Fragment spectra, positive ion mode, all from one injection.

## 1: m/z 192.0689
75.0271; 62 = C3H7S+
76.0401; 6 = C2H6NO2+
89.0426; 37 = C4H9S+
90.0379; 2
98.0606; 17 = C5H8NO+
103.0218; 2
104.0534; 26 = C4H10NS+
107.0495; 3
108.0483; 5 = C3H10NOS+
117.0373; 12 = C5H9OS+
128.1073; 100 = C7H14NO+
133.0320; 9 = C5H9O2S+
144.0658; 31 = C6H10NO3+
146.0604; 33
146.0962; 4
150.0585; 13 = C5H12NO2S+
174.0558; 5
192.0654; 18
Call: Likely formula C7H13NO3S ([M+H]+, ion C7H14NO3S+). Retention 2.0 min.

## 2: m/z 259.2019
84.0815; 100 = C5H10N+
130.0865; 83 = C6H12NO2+
130.1230; 3
196.1699; 26 = C12H22NO+
241.1912; 3
242.1753; 4 = C13H24NO3+
259.2018; 54 = C13H27N2O3+ precursor
Call: Likely formula C13H26N2O3 ([M+H]+, ion C13H27N2O3+). Class: Carboxylic acids and derivatives. Retention 1.9 min.

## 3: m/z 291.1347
84.0815; 100 = C5H10N+
85.0291; 3
86.0607; 5 = C4H8NO+
86.0971; 3
130.0866; 3
132.0658; 11 = C5H10NO3+
140.1075; 3
141.1108; 3
227.1391; 2
245.1500; 7
246.1534; 2
273.1233; 23 = C15H17N2O3+
291.1352; 8 = C15H19N2O4+ precursor
Call: Ion formula C15H19N2O4+; adduct and structure open. Retention 2.1 min.

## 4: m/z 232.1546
76.0402; 2
85.0291; 100 = C4H5O2+
86.0970; 2
97.0655; 2
115.0758; 3
139.0756; 3
144.1022; 2
151.0754; 2
168.1025; 2
173.0811; 29 = C8H13O4+
188.1182; 3
214.1080; 3
214.1435; 5 = C11H20NO3+
232.1545; 54 = C11H22NO4+ precursor
Call: Level 3: CAR 4:0 | C11H21NO4 | [M+H]+. Retention 1.7 min.

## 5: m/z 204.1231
76.0400; 10 = C2H6NO2+
81.0706; 7 = C6H9+
83.0862; 10 = C6H11+
84.0451; 12 = C4H6NO+
98.0971; 8 = C6H12N+
114.0555; 7 = C5H8NO2+
123.0807; 8 = C8H11O+
126.0553; 24 = C6H8NO2+
138.0552; 8 = C7H8NO2+
140.0703; 10 = C7H10NO2+
140.1072; 10 = C8H14NO+
141.0912; 10 = C8H13O2+
144.1022; 7 = C7H14NO2+
151.0756; 21 = C9H11O2+
158.0814; 32 = C7H12NO3+
168.1020; 82 = C9H14NO2+
169.0862; 18 = C9H13O3+
186.1127; 100 = C9H16NO3+
Call: Ion formula C9H18NO4+; adduct and structure open. Retention 1.7 min.

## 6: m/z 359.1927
84.0815; 3
86.0608; 35 = C4H8NO+
86.0971; 9 = C5H12N+
129.1026; 2
143.1182; 13 = C7H15N2O+
183.0995; 3
189.0873; 100 = C7H13N2O4+
Call: Likely formula C15H26N4O6 ([M+H]+, ion C15H27N4O6+). Retention 2.0 min.
Candidates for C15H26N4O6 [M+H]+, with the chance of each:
  CC(C)CC(NC(=O)CN)C(=O)N1CC(O)CC1C(=O)NCC(=O)O (in silico) 10%
  CCC(C)C(NC(=O)CN)C(=O)N1CC(O)CC1C(=O)NCC(=O)O (in silico) 4%
  none of these 86%

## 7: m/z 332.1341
84.0814; 8
85.0291; 100 = C4H5O2+
86.0972; 44
91.0396; 7 = C3H7O3+
97.0291; 26 = C5H5O2+
107.0497; 38 = C7H7O+
109.0291; 7 = C6H5O2+
127.0394; 31 = C6H7O3+
145.0498; 53 = C6H9O4+
148.0040; 13
153.0550; 19 = C8H9O3+
163.0605; 7 = C6H11O5+
180.0870; 17 = C6H14NO5+
185.1651; 21
202.1188; 16
213.0763; 11 = C10H13O5+
219.0662; 7 = C12H11O4+
252.0246; 72
Call: Ion formula C14H22NO8+; adduct and structure open. Retention 2.0 min.

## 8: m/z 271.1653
84.0450; 6 = C4H6NO+
84.0815; 5 = C5H10N+
86.0971; 15 = C5H12N+
96.0813; 4 = C6H10N+
100.0763; 4
112.0762; 100 = C6H10NO+
114.0918; 19 = C6H12NO+
116.0711; 5 = C5H10NO2+
122.0604; 5 = C7H8NO+
128.1072; 4 = C7H14NO+
132.1021; 4
140.0708; 14 = C7H10NO2+
154.0864; 5 = C8H12NO2+
154.1228; 8 = C9H16NO+
156.1137; 7
225.1599; 16 = C12H21N2O2+
253.1222; 4
271.1675; 22 = C13H23N2O4+ precursor
Call: Likely formula C13H22N2O4 ([M+H]+, ion C13H23N2O4+). Retention 1.8 min.

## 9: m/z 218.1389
95.0862; 46 = C7H11+
100.1128; 33 = C6H14N+
109.1018; 49 = C8H13+
119.0858; 31 = C9H11+
137.0963; 58 = C9H13O+
140.0708; 56 = C7H10NO2+
141.0547; 41 = C7H9O3+
143.0705; 31 = C7H11O3+
154.1228; 40 = C9H16NO+
155.1069; 94 = C9H15O2+
158.0812; 32 = C7H12NO3+
172.0973; 31 = C8H14NO3+
172.1333; 40 = C9H18NO2+
174.1029; 87
183.1019; 100 = C10H15O3+
200.1286; 79 = C10H18NO3+
201.1125; 57 = C10H17O4+
218.1384; 71 = C10H20NO4+ precursor
Call: Ion formula C10H20NO4+; adduct and structure open. Retention 1.9 min.

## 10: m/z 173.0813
79.0549; 6 = C6H7+
81.0706; 42 = C6H9+
83.0499; 4 = C5H7O+
84.0814; 5
85.0290; 6 = C4H5O2+
85.0655; 4 = C5H9O+
91.0549; 4 = C7H7+
93.0705; 6 = C7H9+
95.0861; 4
109.0653; 73 = C7H9O+
111.0445; 27 = C6H7O2+
119.0496; 3
127.0757; 29 = C7H11O2+
137.0599; 100 = C8H9O2+
150.0066; 10
155.0704; 19 = C8H11O3+
168.0181; 4
173.0812; 11 = C8H13O4+ precursor
Call: Ion formula C8H13O4+; adduct and structure open. Possibly formed in the source. Retention 1.8 min.

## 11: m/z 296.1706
79.0549; 3
81.0343; 2
81.0706; 77 = C6H9+
85.0291; 79 = C4H5O2+
91.0396; 5 = C3H7O3+
97.0290; 20 = C5H5O2+
99.0447; 3
99.0810; 100 = C6H11O+
109.0289; 7 = C6H5O2+
127.0393; 30 = C6H7O3+
145.0497; 49 = C6H9O4+
150.0777; 5
163.0603; 11 = C6H11O5+
243.1231; 3
250.1553; 7
278.1508; 3
279.1442; 9 = C12H23O7+
Call: Likely formula C12H22O7 ([M+NH4]+, ion C12H26NO7+). Class: Organooxygen compounds. Retention 1.9 min.
Candidates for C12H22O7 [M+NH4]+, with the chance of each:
  OCC1OC(OC2CCC(O)CC2)C(O)C(O)C1O 6%
  OCC1OC(OC2CCCCC2O)C(O)C(O)C1O (in silico) 4%
  none of these 90%

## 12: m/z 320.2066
76.0764; 13 = C3H10NO+
84.0815; 6 = C5H10N+
85.0291; 36 = C4H5O2+
95.0861; 64 = C7H11+
109.0289; 8 = C6H5O2+
113.0966; 16 = C7H13O+
122.0275; 5
123.0808; 12 = C8H11O+
130.0502; 16 = C5H8NO3+
137.0600; 10 = C8H9O2+
139.0756; 6 = C8H11O2+
141.0548; 10 = C7H9O3+
141.0912; 19 = C8H13O2+
159.1022; 7 = C8H15O3+
162.0221; 13
228.0926; 7
302.1534; 5
320.2063; 100 = C15H30NO6+ precursor
Call: [M+H]+ of CAR 8:0;O2, C15H29NO6 (rule-based lipid annotation). Retention 2.1 min.

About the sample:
Sample origin: Mus musculus
Mass spectrometer: Q Exactive
Preparation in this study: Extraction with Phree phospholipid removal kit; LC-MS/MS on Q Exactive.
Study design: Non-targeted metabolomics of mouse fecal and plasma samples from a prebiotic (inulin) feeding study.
Run details: treatment: inulin prebiotic; extract: Phree phospholipid removal kit
Dataset: Plasma and Fecal Samples
